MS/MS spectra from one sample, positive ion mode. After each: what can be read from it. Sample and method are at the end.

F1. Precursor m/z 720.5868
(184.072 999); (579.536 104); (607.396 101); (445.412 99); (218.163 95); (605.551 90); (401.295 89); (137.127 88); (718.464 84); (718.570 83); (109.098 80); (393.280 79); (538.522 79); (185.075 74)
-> Lipid: PC O-32:0 (C40H82NO7P, [M+H]+). Sum composition; the individual chains are not resolved. Retention 11.6 min.
Assigned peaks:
  538.522 = C34H68NO3+ (C6H15O4P lost)
  579.536 = C37H71O4+ (C3H12NO3P lost)
  605.551 = C39H73O4+ (CH10NO3P lost)

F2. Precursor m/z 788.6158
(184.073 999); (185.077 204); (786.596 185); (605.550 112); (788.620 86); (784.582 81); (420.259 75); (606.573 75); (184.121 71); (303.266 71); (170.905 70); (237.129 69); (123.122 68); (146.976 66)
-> phosphatidylcholine; PC 36:1; C44H86NO8P; [M+H]+. Retention 13.0 min.
Assigned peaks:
  303.266 = C21H35O+
  605.550 = C39H73O4+ (C5H14NO4P lost)
  788.620 = C44H87NO8P+ (precursor)

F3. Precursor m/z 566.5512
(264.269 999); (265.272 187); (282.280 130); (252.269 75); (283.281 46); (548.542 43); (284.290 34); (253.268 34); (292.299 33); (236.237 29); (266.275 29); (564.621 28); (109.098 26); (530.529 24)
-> Head-group and chain ions give ceramide: Cer 18:1;O2/18:0, C36H71NO3, [M+H]+. Retention 12.1 min.
Assigned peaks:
  252.269 = C17H34N+
  264.269 = C18H34N+
  282.280 = C18H36NO+
  548.542 = C36H70NO2+ (H2O lost)

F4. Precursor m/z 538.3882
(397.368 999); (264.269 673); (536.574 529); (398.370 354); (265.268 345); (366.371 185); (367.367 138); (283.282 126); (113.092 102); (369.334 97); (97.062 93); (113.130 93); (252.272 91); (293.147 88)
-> LPE 22:0, C27H56NO7P, [M+H]+; lysophosphatidylethanolamine by its class-specific fragments. Retention 8.7 min.
Assigned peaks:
  264.269 = C18H34N+
  366.371 = C24H48NO+ (C3H9O6P lost)
  369.334 = C23H45O3+ (C4H12NO4P lost)
  397.368 = C25H49O3+ (C2H8NO4P lost)

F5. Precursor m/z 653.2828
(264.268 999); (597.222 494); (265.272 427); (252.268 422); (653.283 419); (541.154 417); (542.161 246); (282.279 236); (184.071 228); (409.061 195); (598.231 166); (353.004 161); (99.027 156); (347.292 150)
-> No annotation. Retention 9.4 min.

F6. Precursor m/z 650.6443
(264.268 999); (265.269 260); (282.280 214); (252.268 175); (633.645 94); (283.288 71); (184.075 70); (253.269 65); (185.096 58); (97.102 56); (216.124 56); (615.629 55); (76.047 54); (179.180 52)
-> Level 3: Cer 18:1;O2/24:0 | C42H83NO3 | [M+H]+. Double-bond positions are not determined. Retention 9.5 min.
Assigned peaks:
  97.102 = C7H13+
  252.268 = C17H34N+
  264.268 = C18H34N+
  282.280 = C18H36NO+

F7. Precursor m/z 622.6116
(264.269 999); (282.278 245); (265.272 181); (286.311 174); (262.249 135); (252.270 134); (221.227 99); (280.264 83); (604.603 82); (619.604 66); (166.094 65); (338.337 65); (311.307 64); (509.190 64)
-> Head-group and chain ions give ceramide: Cer 18:1;O2/22:0, C40H79NO3, [M+H]+. Double-bond positions are not determined. Retention 10.0 min.
Assigned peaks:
  221.227 = C16H29+
  264.269 = C18H34N+
  280.264 = C18H34NO+
  282.278 = C18H36NO+
  286.311 = C18H40NO+
  604.603 = C40H78NO2+ (H2O lost)

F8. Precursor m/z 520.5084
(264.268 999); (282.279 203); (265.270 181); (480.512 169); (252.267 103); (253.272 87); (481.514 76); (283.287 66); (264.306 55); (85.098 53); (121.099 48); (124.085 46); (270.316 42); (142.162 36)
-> Level 3: Cer 18:1;O2/16:0 | C34H67NO3 | [M+H-H2O]+. Retention 13.1 min.
Assigned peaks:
  252.267 = C17H34N+
  264.268 = C18H34N+
  270.316 = C18H40N+
  282.279 = C18H36NO+

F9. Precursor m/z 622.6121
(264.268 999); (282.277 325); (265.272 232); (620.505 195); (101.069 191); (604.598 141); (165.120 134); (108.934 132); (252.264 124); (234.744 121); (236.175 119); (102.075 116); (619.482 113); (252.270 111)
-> Cer 18:1;O2/22:0, C40H79NO3, [M+H]+; ceramide by its class-specific fragments. Retention 10.7 min.
Assigned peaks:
  252.270 = C17H34N+
  264.268 = C18H34N+

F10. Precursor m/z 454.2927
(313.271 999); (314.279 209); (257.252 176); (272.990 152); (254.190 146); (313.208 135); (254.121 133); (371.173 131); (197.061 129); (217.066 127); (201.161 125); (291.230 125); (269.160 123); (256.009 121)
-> lysophosphatidylethanolamine; LPE 16:0; C21H44NO7P; [M+H]+. The spectrum gives chain length, not branching or attachment site. Retention 6.5 min.
Assigned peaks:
  291.230 = C19H31O2+ (C2H14NO5P lost)

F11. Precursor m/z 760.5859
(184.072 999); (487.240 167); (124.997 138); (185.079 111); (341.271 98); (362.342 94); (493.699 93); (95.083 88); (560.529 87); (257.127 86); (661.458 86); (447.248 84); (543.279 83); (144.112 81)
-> phosphatidylcholine; PC 34:1; C42H82NO8P; [M+H]+. Retention 7.0 min.
Assigned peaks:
  362.342 = C24H44NO+
  447.248 = C22H40O7P+

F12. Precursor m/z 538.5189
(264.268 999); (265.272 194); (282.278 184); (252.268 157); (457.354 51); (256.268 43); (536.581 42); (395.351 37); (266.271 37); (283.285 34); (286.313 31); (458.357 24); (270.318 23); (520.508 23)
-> Cer 18:1;O2/16:0, C34H67NO3, [M+H]+; ceramide by its class-specific fragments. Retention 8.1 min.
Assigned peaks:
  252.268 = C17H34N+
  264.268 = C18H34N+
  282.278 = C18H36NO+

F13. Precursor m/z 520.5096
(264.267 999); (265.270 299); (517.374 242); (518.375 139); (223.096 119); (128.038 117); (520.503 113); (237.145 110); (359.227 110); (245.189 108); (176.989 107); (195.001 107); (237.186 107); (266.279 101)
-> Lipid: Cer 18:1;O2/16:0 (C34H67NO3, [M+H-H2O]+). Retention 7.7 min.
Assigned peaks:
  237.186 = C15H25O2+
  245.189 = C17H25O+
  264.267 = C18H34N+
  520.503 = C34H66NO2+ (precursor)

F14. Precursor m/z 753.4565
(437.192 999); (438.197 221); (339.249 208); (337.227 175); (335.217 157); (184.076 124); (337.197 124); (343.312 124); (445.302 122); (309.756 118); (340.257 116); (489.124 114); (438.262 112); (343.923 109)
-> Not annotated. Retention 6.3 min.

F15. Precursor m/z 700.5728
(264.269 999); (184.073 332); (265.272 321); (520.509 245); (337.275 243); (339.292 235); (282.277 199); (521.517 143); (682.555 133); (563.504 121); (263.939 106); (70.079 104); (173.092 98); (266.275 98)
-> HexCer 18:1;O2/16:0, C40H77NO8, [M+H]+; hexosylceramide by its class-specific fragments. Double-bond positions are not determined. Retention 11.2 min.
Assigned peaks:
  264.269 = C18H34N+
  282.277 = C18H36NO+
  337.275 = C21H37O3+
  339.292 = C24H37N+•
  520.509 = C34H66NO2+ (C6H12O6 lost)
  563.504 = C36H67O4+ (C4H11NO4 lost)

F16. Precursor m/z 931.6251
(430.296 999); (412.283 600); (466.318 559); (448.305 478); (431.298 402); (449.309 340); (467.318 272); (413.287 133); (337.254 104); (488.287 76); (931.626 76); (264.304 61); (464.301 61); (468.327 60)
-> The ion is C52H87N2O12+. Retention 5.1 min.
Assigned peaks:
  337.254 = C24H33O+
  412.283 = C26H38NO3+
  430.296 = C26H40NO4+
  448.305 = C26H42NO5+
  449.309 = C23H45O8+
  464.301 = C26H42NO6+
  468.327 = C33H42NO+
  488.287 = C24H42NO9+
  931.626 = C52H87N2O12+ (precursor)

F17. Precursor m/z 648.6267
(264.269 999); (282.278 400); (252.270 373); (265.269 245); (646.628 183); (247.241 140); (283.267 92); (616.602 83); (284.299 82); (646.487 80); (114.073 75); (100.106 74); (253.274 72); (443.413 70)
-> [M+H]+ of Cer 18:1;O2/24:1, C42H81NO3 (rule-based lipid annotation). Double-bond positions are not determined. Retention 12.7 min.
Assigned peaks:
  247.241 = C18H31+
  252.270 = C17H34N+
  264.269 = C18H34N+
  282.278 = C18H36NO+
  616.602 = C41H78NO2+ (CH4O lost)

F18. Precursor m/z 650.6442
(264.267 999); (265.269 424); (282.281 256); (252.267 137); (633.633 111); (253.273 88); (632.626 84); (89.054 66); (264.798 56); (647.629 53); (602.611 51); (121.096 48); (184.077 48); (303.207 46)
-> ceramide; Cer 18:1;O2/24:0; C42H83NO3; [M+H]+. Retention 10.6 min.
Assigned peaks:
  252.267 = C17H34N+
  264.267 = C18H34N+

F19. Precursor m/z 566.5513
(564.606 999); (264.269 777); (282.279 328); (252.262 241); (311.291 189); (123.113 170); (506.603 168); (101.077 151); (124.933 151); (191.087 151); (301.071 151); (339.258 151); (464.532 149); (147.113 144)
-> Head-group and chain ions give ceramide: Cer 18:1;O2/18:0, C36H71NO3, [M+H]+. Retention 12.8 min.
Assigned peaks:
  264.269 = C18H34N+
  282.279 = C18H36NO+

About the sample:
Organism listed for the study: Pseudomonas aeruginosa group
MS platform: maXis
Setting: pH 7.5
Material: sputum culture in artificial CF medium
Health: cystic fibrosis
Title: WinCF pH Experiments
Keywords: cystic fibrosis
